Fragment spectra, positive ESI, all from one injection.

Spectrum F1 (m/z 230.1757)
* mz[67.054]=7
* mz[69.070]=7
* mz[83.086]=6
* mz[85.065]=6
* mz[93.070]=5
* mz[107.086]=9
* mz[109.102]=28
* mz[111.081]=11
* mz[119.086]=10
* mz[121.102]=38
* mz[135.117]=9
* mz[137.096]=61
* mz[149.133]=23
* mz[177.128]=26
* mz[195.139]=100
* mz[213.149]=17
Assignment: C12H24NO3+; most likely C12H20O3 as [M+NH4]+. No structure assigned. (p = 0.96). Elutes at 330 s.
Annotated peaks: 67.054 = C5H7+ | 69.070 = C5H9+ | 83.086 = C6H11+ | 85.065 = C5H9O+ | 93.070 = C7H9+ | 107.086 = C8H11+ | 109.102 = C8H13+ | 111.081 = C7H11O+ | 119.086 = C9H11+ | 121.102 = C9H13+ | 135.117 = C10H15+ | 137.096 = C9H13O+ | 149.133 = C11H17+ | 177.128 = C12H17O+ | 195.139 = C12H19O2+ | 213.149 = C12H21O3+

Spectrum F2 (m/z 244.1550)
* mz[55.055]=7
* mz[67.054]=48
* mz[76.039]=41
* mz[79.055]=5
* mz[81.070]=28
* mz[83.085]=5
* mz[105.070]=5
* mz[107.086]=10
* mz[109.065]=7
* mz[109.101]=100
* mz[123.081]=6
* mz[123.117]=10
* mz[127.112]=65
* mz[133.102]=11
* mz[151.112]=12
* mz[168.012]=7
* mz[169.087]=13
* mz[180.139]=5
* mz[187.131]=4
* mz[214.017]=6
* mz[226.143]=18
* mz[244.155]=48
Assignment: Composition C12H22NO4+; not identified further. (p = 1.00). Elutes at 319 s.
Annotated peaks: 55.055 = C4H7+ | 67.054 = C5H7+ | 76.039 = C2H6NO2+ | 79.055 = C6H7+ | 81.070 = C6H9+ | 83.085 = C6H11+ | 105.070 = C8H9+ | 107.086 = C8H11+ | 109.065 = C7H9O+ | 109.101 = C8H13+ | 123.081 = C8H11O+ | 123.117 = C9H15+ | 127.112 = C8H15O+ | 133.102 = C10H13+ | 151.112 = C10H15O+ | 169.087 = C9H13O3+ | 180.139 = C11H18NO+ | 226.143 = C12H20NO3+ | 244.155 = precursor

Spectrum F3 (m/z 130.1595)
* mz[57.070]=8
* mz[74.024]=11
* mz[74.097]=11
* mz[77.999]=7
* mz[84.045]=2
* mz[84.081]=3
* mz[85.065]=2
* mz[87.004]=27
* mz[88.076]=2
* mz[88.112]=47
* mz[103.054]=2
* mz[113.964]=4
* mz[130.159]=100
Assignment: Composition C8H20N+; not identified further. (p = 1.00). Elutes at 337 s.
Annotated peaks: 57.070 = C4H9+ | 74.097 = C4H12N+ | 88.112 = C5H14N+ | 130.159 = precursor

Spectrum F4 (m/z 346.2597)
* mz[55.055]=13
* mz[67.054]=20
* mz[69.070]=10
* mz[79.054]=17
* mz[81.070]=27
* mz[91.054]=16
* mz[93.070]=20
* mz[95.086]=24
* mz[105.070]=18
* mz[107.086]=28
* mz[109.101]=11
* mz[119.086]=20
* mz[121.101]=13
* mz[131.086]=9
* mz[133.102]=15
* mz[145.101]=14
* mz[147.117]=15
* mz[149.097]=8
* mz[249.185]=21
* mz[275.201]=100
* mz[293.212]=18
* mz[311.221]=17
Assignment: Level 3: related to the [M+NH4]+ ion of alprostadil, CCCCCC(O)C=CC1C(O)CC(=O)C1CCCCCCC(=O)O, with -C2H2 (-26.0157 Da). Formula C18H32O5, [M+NH4]+. The scaffold is a hypothesis. Elutes at 315 s.
Annotated peaks: 55.055 = C4H7+ | 67.054 = C5H7+ | 69.070 = C5H9+ | 79.054 = C6H7+ | 81.070 = C6H9+ | 91.054 = C7H7+ | 93.070 = C7H9+ | 95.086 = C7H11+ | 105.070 = C8H9+ | 107.086 = C8H11+ | 109.101 = C8H13+ | 119.086 = C9H11+ | 121.101 = C9H13+ | 131.086 = C10H11+ | 133.102 = C10H13+ | 145.101 = C11H13+ | 147.117 = C11H15+ | 249.185 = C16H25O2+ | 275.201 = C18H27O2+ | 293.212 = C18H29O3+

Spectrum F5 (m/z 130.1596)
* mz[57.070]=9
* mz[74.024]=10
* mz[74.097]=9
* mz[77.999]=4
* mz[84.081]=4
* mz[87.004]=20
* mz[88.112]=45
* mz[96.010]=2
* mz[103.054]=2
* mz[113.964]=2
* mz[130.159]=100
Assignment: Composition C8H20N+; not identified further. (p = 1.00). Elutes at 320 s.
Annotated peaks: 57.070 = C4H9+ | 74.097 = C4H12N+ | 88.112 = C5H14N+ | 130.159 = precursor

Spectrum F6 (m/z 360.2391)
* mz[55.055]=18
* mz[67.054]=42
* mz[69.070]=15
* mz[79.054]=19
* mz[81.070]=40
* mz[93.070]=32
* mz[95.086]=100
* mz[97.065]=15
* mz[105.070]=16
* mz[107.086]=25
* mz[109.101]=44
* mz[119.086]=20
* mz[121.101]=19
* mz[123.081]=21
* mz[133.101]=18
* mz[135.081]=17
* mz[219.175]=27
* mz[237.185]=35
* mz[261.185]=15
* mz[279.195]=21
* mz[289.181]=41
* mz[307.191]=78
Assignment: C18H34NO6+; most likely C18H30O6 as [M+NH4]+. No structure assigned. (p = 0.89). Elutes at 322 s.
Annotated peaks: 55.055 = C4H7+ | 67.054 = C5H7+ | 69.070 = C5H9+ | 79.054 = C6H7+ | 81.070 = C6H9+ | 93.070 = C7H9+ | 95.086 = C7H11+ | 97.065 = C6H9O+ | 105.070 = C8H9+ | 107.086 = C8H11+ | 109.101 = C8H13+ | 119.086 = C9H11+ | 121.101 = C9H13+ | 123.081 = C8H11O+ | 133.101 = C10H13+ | 135.081 = C9H11O+ | 219.175 = C15H23O+ | 237.185 = C15H25O2+ | 261.185 = C17H25O2+ | 279.195 = C17H27O3+ | 289.181 = C18H25O3+ | 307.191 = C18H27O4+

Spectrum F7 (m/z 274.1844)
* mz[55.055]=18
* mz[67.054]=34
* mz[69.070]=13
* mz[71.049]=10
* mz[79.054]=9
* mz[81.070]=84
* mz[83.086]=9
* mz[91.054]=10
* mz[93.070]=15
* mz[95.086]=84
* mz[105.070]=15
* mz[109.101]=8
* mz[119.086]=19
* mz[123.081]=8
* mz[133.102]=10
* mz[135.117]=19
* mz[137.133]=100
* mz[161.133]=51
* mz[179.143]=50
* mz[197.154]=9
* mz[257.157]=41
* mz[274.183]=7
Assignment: Composition C14H28NO2S+; not identified further. (p = 0.96). Elutes at 337 s.
Annotated peaks: 55.055 = C4H7+ | 67.054 = C5H7+ | 69.070 = C5H9+ | 71.049 = C4H7O+ | 79.054 = C6H7+ | 81.070 = C6H9+ | 83.086 = C6H11+ | 91.054 = C7H7+ | 93.070 = C7H9+ | 95.086 = C7H11+ | 105.070 = C8H9+ | 109.101 = C8H13+ | 119.086 = C9H11+ | 123.081 = C8H11O+ | 133.102 = C10H13+ | 135.117 = C10H15+ | 137.133 = C10H17+ | 161.133 = C12H17+ | 179.143 = C12H19O+ | 197.154 = C12H21O2+ | 257.157 = C14H25O2S+ | 274.183 = precursor

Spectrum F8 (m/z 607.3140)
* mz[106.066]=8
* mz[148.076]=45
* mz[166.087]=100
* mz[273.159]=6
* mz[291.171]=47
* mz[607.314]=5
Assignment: Composition C33H43N4O7+; not identified further. (p = 0.97). Elutes at 340 s.
Annotated peaks: 106.066 = C7H8N+ | 148.076 = C9H10NO+ | 166.087 = C9H12NO2+ | 273.159 = C16H21N2O2+ | 291.171 = C16H23N2O3+ | 607.314 = precursor

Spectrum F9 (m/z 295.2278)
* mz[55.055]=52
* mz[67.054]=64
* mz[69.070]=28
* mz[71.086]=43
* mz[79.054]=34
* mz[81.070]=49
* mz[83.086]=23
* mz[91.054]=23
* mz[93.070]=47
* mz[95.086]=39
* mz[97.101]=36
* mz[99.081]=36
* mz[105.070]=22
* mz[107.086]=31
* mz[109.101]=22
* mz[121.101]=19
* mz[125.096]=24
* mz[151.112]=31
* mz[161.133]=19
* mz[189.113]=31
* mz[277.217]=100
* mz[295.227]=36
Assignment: Composition C18H31O3+; not identified further. (p = 1.00). Elutes at 344 s.
Annotated peaks: 55.055 = C4H7+ | 67.054 = C5H7+ | 69.070 = C5H9+ | 71.086 = C5H11+ | 79.054 = C6H7+ | 81.070 = C6H9+ | 83.086 = C6H11+ | 91.054 = C7H7+ | 93.070 = C7H9+ | 95.086 = C7H11+ | 97.101 = C7H13+ | 99.081 = C6H11O+ | 105.070 = C8H9+ | 107.086 = C8H11+ | 109.101 = C8H13+ | 121.101 = C9H13+ | 125.096 = C8H13O+ | 151.112 = C10H15O+ | 161.133 = C12H17+ | 277.217 = C18H29O2+ | 295.227 = precursor

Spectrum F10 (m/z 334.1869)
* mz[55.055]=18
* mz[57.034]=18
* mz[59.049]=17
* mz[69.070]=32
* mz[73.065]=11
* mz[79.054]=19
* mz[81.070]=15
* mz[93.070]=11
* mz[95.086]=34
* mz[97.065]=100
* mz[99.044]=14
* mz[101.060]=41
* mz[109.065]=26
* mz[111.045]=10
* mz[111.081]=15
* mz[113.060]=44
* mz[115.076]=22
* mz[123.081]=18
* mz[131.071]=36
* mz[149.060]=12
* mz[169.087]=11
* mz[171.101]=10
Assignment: C15H28NO7+; most likely C15H24O7 as [M+NH4]+. No structure assigned. (p = 0.91). Elutes at 331 s.
Structure candidates for C15H24O7 [M+NH4]+, most likely first: 11% CC1(C)OCC(C2OC(C)(C)OC2C2OC(C)(C)OC2=O)O1 | 89% not listed
Annotated peaks: 55.055 = C4H7+ | 57.034 = C3H5O+ | 59.049 = C3H7O+ | 69.070 = C5H9+ | 73.065 = C4H9O+ | 79.054 = C6H7+ | 81.070 = C6H9+ | 93.070 = C7H9+ | 95.086 = C7H11+ | 97.065 = C6H9O+ | 99.044 = C5H7O2+ | 101.060 = C5H9O2+ | 109.065 = C7H9O+ | 111.045 = C6H7O2+ | 111.081 = C7H11O+ | 113.060 = C6H9O2+ | 115.076 = C6H11O2+ | 123.081 = C8H11O+ | 131.071 = C6H11O3+ | 149.060 = C9H9O2+ | 169.087 = C9H13O3+ | 171.101 = C9H15O3+

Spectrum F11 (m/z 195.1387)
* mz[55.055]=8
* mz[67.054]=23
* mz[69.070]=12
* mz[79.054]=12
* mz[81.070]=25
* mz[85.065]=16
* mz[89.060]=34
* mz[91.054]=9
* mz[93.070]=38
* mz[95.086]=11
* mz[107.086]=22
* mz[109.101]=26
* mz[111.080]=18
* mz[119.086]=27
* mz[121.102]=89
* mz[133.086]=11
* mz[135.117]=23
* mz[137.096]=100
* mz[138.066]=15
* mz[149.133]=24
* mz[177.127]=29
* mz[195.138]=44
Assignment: Composition C12H19O2+; not identified further. (p = 1.00). Elutes at 329 s.
Annotated peaks: 55.055 = C4H7+ | 67.054 = C5H7+ | 69.070 = C5H9+ | 79.054 = C6H7+ | 81.070 = C6H9+ | 85.065 = C5H9O+ | 91.054 = C7H7+ | 93.070 = C7H9+ | 95.086 = C7H11+ | 107.086 = C8H11+ | 109.101 = C8H13+ | 111.080 = C7H11O+ | 119.086 = C9H11+ | 121.102 = C9H13+ | 135.117 = C10H15+ | 137.096 = C9H13O+ | 149.133 = C11H17+ | 177.127 = C12H17O+ | 195.138 = precursor

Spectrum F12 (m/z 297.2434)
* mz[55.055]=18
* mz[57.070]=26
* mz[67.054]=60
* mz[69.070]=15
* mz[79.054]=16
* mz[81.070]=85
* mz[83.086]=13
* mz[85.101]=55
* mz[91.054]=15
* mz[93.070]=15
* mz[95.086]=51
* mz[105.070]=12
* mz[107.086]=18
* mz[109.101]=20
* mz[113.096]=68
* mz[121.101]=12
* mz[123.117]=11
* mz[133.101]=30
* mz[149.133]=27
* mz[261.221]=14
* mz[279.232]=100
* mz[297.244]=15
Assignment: Composition C18H33O3+; not identified further. (p = 1.00). Elutes at 346 s.
Annotated peaks: 55.055 = C4H7+ | 57.070 = C4H9+ | 67.054 = C5H7+ | 69.070 = C5H9+ | 79.054 = C6H7+ | 81.070 = C6H9+ | 83.086 = C6H11+ | 85.101 = C6H13+ | 91.054 = C7H7+ | 93.070 = C7H9+ | 95.086 = C7H11+ | 105.070 = C8H9+ | 107.086 = C8H11+ | 109.101 = C8H13+ | 113.096 = C7H13O+ | 121.101 = C9H13+ | 123.117 = C9H15+ | 133.101 = C10H13+ | 149.133 = C11H17+ | 261.221 = C18H29O+ | 279.232 = C18H31O2+ | 297.244 = precursor

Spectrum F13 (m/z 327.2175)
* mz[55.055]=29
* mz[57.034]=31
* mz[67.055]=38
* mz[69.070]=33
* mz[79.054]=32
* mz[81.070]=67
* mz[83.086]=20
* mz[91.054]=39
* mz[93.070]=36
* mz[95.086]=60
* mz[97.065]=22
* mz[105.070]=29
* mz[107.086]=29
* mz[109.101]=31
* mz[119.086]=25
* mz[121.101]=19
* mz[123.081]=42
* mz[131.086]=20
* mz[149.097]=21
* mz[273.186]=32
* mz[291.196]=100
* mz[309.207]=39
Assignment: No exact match. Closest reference: FA 18:2;O3 ([M+H-H2O]+ 311.2217), shifted by +15.9949 (+O). That gives C18H31O5+. Probably an extra oxygen (hydroxylated or oxidized form); the site is not known. The formula is firmer than the structure. Elutes at 313 s.
Annotated peaks: 55.055 = C4H7+ | 67.055 = C5H7+ | 69.070 = C5H9+ | 79.054 = C6H7+ | 81.070 = C6H9+ | 83.086 = C6H11+ | 91.054 = C7H7+ | 93.070 = C7H9+ | 95.086 = C7H11+ | 97.065 = C6H9O+ | 105.070 = C8H9+ | 107.086 = C8H11+ | 109.101 = C8H13+ | 119.086 = C9H11+ | 121.101 = C9H13+ | 123.081 = C8H11O+ | 131.086 = C10H11+ | 149.097 = C10H13O+ | 273.186 = C18H25O2+ | 291.196 = C18H27O3+ | 309.207 = C18H29O4+

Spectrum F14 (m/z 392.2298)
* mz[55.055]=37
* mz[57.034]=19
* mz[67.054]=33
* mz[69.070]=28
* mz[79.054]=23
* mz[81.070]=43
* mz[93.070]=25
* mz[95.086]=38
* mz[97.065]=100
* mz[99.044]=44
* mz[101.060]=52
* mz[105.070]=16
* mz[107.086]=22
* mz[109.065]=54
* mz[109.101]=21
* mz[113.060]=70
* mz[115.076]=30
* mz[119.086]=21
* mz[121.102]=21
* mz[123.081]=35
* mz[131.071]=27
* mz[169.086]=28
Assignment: C18H34NO8+; most likely C18H30O8 as [M+NH4]+. No structure assigned. (p = 0.94). Elutes at 326 s.
Structure candidates for C18H30O8 [M+NH4]+, most likely first: 7% CC(OCC1CO1)C(OCC1CO1)C(OCC1CO1)C(C)OCC1CO1 | 4% C(OCC(COCC1CO1)C(COCC1CO1)COCC1CO1)C1CO1 | 89% not listed
Annotated peaks: 55.055 = C4H7+ | 57.034 = C3H5O+ | 67.054 = C5H7+ | 69.070 = C5H9+ | 79.054 = C6H7+ | 81.070 = C6H9+ | 93.070 = C7H9+ | 95.086 = C7H11+ | 97.065 = C6H9O+ | 99.044 = C5H7O2+ | 101.060 = C5H9O2+ | 105.070 = C8H9+ | 107.086 = C8H11+ | 109.065 = C7H9O+ | 109.101 = C8H13+ | 113.060 = C6H9O2+ | 115.076 = C6H11O2+ | 119.086 = C9H11+ | 121.102 = C9H13+ | 123.081 = C8H11O+ | 131.071 = C6H11O3+ | 169.086 = C9H13O3+

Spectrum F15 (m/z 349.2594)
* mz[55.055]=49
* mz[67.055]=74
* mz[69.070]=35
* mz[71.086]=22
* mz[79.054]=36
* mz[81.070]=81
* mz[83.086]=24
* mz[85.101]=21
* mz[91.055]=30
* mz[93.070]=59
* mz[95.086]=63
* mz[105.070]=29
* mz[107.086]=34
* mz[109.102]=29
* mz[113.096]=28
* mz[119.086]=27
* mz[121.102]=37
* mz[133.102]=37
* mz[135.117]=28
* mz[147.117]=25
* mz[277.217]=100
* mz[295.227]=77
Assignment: C18H37O6+; most likely C18H36O6 as [M+H]+. No structure assigned. (p = 0.98). Elutes at 316 s.
Structure candidates for C18H36O6 [M+H]+, most likely first: 19% 9,10,12,13-Tetrahydroxyoctadecanoic acid, CCCCCC(O)C(O)CC(O)C(O)CCCCCCCC(=O)O | 5% O=C(O)CCCCCCCC(O)CCC(O)C(O)CCCCCO (in silico) | 76% not listed
Annotated peaks: 55.055 = C4H7+ | 67.055 = C5H7+ | 69.070 = C5H9+ | 71.086 = C5H11+ | 79.054 = C6H7+ | 81.070 = C6H9+ | 83.086 = C6H11+ | 85.101 = C6H13+ | 91.055 = C7H7+ | 93.070 = C7H9+ | 95.086 = C7H11+ | 105.070 = C8H9+ | 107.086 = C8H11+ | 109.102 = C8H13+ | 113.096 = C7H13O+ | 119.086 = C9H11+ | 121.102 = C9H13+ | 133.102 = C10H13+ | 135.117 = C10H15+ | 147.117 = C11H15+ | 277.217 = C18H29O2+ | 295.227 = C18H31O3+

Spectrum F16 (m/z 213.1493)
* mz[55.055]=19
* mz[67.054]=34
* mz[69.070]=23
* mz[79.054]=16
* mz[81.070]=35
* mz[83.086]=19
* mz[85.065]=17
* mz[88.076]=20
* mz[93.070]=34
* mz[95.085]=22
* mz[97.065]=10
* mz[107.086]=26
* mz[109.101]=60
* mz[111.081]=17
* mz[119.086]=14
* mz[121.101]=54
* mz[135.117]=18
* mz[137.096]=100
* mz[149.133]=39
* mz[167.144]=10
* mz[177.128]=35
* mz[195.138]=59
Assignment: Composition C12H21O3+; not identified further. (p = 1.00). Elutes at 330 s.
Annotated peaks: 55.055 = C4H7+ | 67.054 = C5H7+ | 69.070 = C5H9+ | 79.054 = C6H7+ | 81.070 = C6H9+ | 83.086 = C6H11+ | 85.065 = C5H9O+ | 93.070 = C7H9+ | 95.085 = C7H11+ | 97.065 = C6H9O+ | 107.086 = C8H11+ | 109.101 = C8H13+ | 111.081 = C7H11O+ | 119.086 = C9H11+ | 121.101 = C9H13+ | 135.117 = C10H15+ | 137.096 = C9H13O+ | 149.133 = C11H17+ | 167.144 = C11H19O+ | 177.128 = C12H17O+ | 195.138 = C12H19O2+

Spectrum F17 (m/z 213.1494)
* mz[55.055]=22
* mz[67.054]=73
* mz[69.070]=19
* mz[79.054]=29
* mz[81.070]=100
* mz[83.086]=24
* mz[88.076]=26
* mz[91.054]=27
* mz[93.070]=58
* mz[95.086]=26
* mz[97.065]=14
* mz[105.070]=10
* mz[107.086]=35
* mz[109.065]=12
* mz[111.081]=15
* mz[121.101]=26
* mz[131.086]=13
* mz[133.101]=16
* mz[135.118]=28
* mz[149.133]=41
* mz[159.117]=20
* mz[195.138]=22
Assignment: Composition C12H21O3+; not identified further. (p = 1.00). Elutes at 344 s.
Annotated peaks: 55.055 = C4H7+ | 67.054 = C5H7+ | 69.070 = C5H9+ | 79.054 = C6H7+ | 81.070 = C6H9+ | 83.086 = C6H11+ | 91.054 = C7H7+ | 93.070 = C7H9+ | 95.086 = C7H11+ | 97.065 = C6H9O+ | 105.070 = C8H9+ | 107.086 = C8H11+ | 109.065 = C7H9O+ | 111.081 = C7H11O+ | 121.101 = C9H13+ | 131.086 = C10H11+ | 133.101 = C10H13+ | 135.118 = C10H15+ | 149.133 = C11H17+ | 159.117 = C12H15+ | 195.138 = C12H19O2+

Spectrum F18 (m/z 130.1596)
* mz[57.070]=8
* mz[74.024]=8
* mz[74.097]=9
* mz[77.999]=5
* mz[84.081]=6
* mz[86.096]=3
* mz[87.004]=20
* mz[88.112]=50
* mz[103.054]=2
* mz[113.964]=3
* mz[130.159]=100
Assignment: Composition C8H20N+; not identified further. Class: Organonitrogen compounds. (p = 1.00). Elutes at 348 s.
Annotated peaks: 57.070 = C4H9+ | 74.097 = C4H12N+ | 86.096 = C5H12N+ | 88.112 = C5H14N+ | 130.159 = precursor

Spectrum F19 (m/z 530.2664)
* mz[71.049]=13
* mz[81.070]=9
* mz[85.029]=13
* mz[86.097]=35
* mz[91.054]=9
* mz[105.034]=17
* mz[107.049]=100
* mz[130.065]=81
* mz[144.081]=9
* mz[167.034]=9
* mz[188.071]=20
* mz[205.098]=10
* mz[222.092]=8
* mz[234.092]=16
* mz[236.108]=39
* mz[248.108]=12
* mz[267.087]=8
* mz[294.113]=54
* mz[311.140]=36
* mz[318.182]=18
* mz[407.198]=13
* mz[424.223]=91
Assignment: C31H36N3O5+; most likely C31H35N3O5 as [M+H]+. No structure assigned. (p = 0.91). Elutes at 334 s.
Annotated peaks: 71.049 = C4H7O+ | 81.070 = C6H9+ | 85.029 = C4H5O2+ | 86.097 = C5H12N+ | 91.054 = C7H7+ | 105.034 = C7H5O+ | 107.049 = C7H7O+ | 130.065 = C9H8N+ | 144.081 = C10H10N+ | 167.034 = C8H7O4+ | 188.071 = C11H10NO2+ | 205.098 = C11H13N2O2+ | 222.092 = C15H12NO+ | 234.092 = C16H12NO+ | 236.108 = C16H14NO+ | 248.108 = C17H14NO+ | 294.113 = C18H16NO3+ | 311.140 = C18H19N2O3+ | 318.182 = C17H24N3O3+ | 407.198 = C24H27N2O4+ | 424.223 = C24H30N3O4+

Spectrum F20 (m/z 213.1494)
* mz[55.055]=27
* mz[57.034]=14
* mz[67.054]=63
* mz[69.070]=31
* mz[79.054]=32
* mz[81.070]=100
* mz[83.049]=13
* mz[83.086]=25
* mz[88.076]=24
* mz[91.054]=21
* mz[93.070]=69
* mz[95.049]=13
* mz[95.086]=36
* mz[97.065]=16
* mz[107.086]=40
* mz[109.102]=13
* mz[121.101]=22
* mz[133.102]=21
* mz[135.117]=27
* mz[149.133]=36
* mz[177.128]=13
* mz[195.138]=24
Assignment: Composition C12H21O3+; not identified further. (p = 1.00). Elutes at 340 s.
Annotated peaks: 55.055 = C4H7+ | 57.034 = C3H5O+ | 67.054 = C5H7+ | 69.070 = C5H9+ | 79.054 = C6H7+ | 81.070 = C6H9+ | 83.049 = C5H7O+ | 83.086 = C6H11+ | 91.054 = C7H7+ | 93.070 = C7H9+ | 95.049 = C6H7O+ | 95.086 = C7H11+ | 97.065 = C6H9O+ | 107.086 = C8H11+ | 109.102 = C8H13+ | 121.101 = C9H13+ | 133.102 = C10H13+ | 135.117 = C10H15+ | 149.133 = C11H17+ | 177.128 = C12H17O+ | 195.138 = C12H19O2+

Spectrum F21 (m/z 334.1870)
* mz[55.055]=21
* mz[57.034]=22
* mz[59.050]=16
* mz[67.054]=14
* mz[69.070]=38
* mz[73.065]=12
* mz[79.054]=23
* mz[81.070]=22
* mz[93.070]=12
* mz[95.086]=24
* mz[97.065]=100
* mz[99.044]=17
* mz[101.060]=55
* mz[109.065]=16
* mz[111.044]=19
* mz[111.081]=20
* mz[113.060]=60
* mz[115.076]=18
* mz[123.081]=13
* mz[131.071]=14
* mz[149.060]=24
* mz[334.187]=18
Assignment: C15H28NO7+; most likely C15H24O7 as [M+NH4]+. No structure assigned. (p = 0.91). Elutes at 335 s.
Structure candidates for C15H24O7 [M+NH4]+, most likely first: 11% CC1(C)OCC(C2OC(C)(C)OC2C2OC(C)(C)OC2=O)O1 | 89% not listed
Annotated peaks: 55.055 = C4H7+ | 57.034 = C3H5O+ | 59.050 = C3H7O+ | 67.054 = C5H7+ | 69.070 = C5H9+ | 73.065 = C4H9O+ | 79.054 = C6H7+ | 81.070 = C6H9+ | 93.070 = C7H9+ | 95.086 = C7H11+ | 97.065 = C6H9O+ | 99.044 = C5H7O2+ | 101.060 = C5H9O2+ | 109.065 = C7H9O+ | 111.044 = C6H7O2+ | 111.081 = C7H11O+ | 113.060 = C6H9O2+ | 115.076 = C6H11O2+ | 123.081 = C8H11O+ | 131.071 = C6H11O3+ | 149.060 = C9H9O2+ | 334.187 = precursor

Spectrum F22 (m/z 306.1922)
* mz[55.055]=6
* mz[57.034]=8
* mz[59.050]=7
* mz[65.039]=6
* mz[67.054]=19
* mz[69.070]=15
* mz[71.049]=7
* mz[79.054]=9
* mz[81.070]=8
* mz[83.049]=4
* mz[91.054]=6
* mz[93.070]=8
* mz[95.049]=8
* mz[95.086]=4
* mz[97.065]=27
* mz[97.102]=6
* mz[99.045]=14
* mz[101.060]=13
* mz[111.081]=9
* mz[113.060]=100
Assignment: C14H28NO6+; most likely C14H24O6 as [M+NH4]+. No structure assigned. (p = 0.96). Elutes at 313 s.
Annotated peaks: 55.055 = C4H7+ | 57.034 = C3H5O+ | 59.050 = C3H7O+ | 65.039 = C5H5+ | 67.054 = C5H7+ | 69.070 = C5H9+ | 71.049 = C4H7O+ | 79.054 = C6H7+ | 81.070 = C6H9+ | 83.049 = C5H7O+ | 91.054 = C7H7+ | 93.070 = C7H9+ | 95.049 = C6H7O+ | 95.086 = C7H11+ | 97.065 = C6H9O+ | 97.102 = C7H13+ | 99.045 = C5H7O2+ | 101.060 = C5H9O2+ | 111.081 = C7H11O+ | 113.060 = C6H9O2+

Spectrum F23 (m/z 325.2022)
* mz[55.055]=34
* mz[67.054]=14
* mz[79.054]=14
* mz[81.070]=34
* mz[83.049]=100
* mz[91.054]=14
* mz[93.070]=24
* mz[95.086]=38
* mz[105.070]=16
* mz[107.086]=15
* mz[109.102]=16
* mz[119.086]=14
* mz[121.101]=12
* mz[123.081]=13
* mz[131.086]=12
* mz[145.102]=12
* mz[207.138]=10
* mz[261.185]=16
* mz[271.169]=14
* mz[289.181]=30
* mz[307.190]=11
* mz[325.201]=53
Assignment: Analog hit: FA 18:2;O3 | [M+H-H2O]+ | delta +13.9793 | +O -H2. Ion formula C18H29O5+. The scaffold is a hypothesis. Elutes at 316 s.
Annotated peaks: 55.055 = C4H7+ | 67.054 = C5H7+ | 79.054 = C6H7+ | 81.070 = C6H9+ | 83.049 = C5H7O+ | 91.054 = C7H7+ | 93.070 = C7H9+ | 95.086 = C7H11+ | 105.070 = C8H9+ | 107.086 = C8H11+ | 109.102 = C8H13+ | 119.086 = C9H11+ | 121.101 = C9H13+ | 123.081 = C8H11O+ | 131.086 = C10H11+ | 145.102 = C11H13+ | 271.169 = C18H23O2+ | 289.181 = C18H25O3+ | 307.190 = C18H27O4+ | 325.201 = precursor

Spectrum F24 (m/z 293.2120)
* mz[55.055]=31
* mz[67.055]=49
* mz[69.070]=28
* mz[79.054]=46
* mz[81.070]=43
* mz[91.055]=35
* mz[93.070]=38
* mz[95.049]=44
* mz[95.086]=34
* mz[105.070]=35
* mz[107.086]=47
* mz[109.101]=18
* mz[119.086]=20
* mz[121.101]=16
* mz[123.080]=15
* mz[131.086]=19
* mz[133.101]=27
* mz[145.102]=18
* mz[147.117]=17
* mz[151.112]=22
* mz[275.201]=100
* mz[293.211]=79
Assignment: Composition C18H29O3+; not identified further. Class: Fatty Acyls. (p = 1.00). Elutes at 328 s.
Annotated peaks: 55.055 = C4H7+ | 67.055 = C5H7+ | 69.070 = C5H9+ | 79.054 = C6H7+ | 81.070 = C6H9+ | 91.055 = C7H7+ | 93.070 = C7H9+ | 95.049 = C6H7O+ | 95.086 = C7H11+ | 105.070 = C8H9+ | 107.086 = C8H11+ | 109.101 = C8H13+ | 119.086 = C9H11+ | 121.101 = C9H13+ | 123.080 = C8H11O+ | 131.086 = C10H11+ | 133.101 = C10H13+ | 145.102 = C11H13+ | 147.117 = C11H15+ | 151.112 = C10H15O+ | 275.201 = C18H27O2+ | 293.211 = precursor

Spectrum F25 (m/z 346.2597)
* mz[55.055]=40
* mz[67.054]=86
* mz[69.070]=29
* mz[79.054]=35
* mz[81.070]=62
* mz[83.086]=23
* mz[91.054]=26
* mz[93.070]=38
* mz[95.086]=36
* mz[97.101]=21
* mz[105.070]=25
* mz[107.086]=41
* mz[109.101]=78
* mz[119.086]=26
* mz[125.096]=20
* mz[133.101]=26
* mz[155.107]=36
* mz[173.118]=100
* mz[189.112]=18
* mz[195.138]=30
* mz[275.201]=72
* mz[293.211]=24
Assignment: C18H36NO5+; most likely C18H32O5 as [M+NH4]+. No structure assigned. (p = 0.97). Elutes at 328 s.
Annotated peaks: 55.055 = C4H7+ | 67.054 = C5H7+ | 69.070 = C5H9+ | 79.054 = C6H7+ | 81.070 = C6H9+ | 83.086 = C6H11+ | 91.054 = C7H7+ | 93.070 = C7H9+ | 95.086 = C7H11+ | 97.101 = C7H13+ | 105.070 = C8H9+ | 107.086 = C8H11+ | 109.101 = C8H13+ | 119.086 = C9H11+ | 125.096 = C8H13O+ | 133.101 = C10H13+ | 155.107 = C9H15O2+ | 173.118 = C9H17O3+ | 189.112 = C9H17O4+ | 275.201 = C18H27O2+ | 293.211 = C18H29O3+

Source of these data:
Species: Mus musculus
MS platform: Q Exactive
Project: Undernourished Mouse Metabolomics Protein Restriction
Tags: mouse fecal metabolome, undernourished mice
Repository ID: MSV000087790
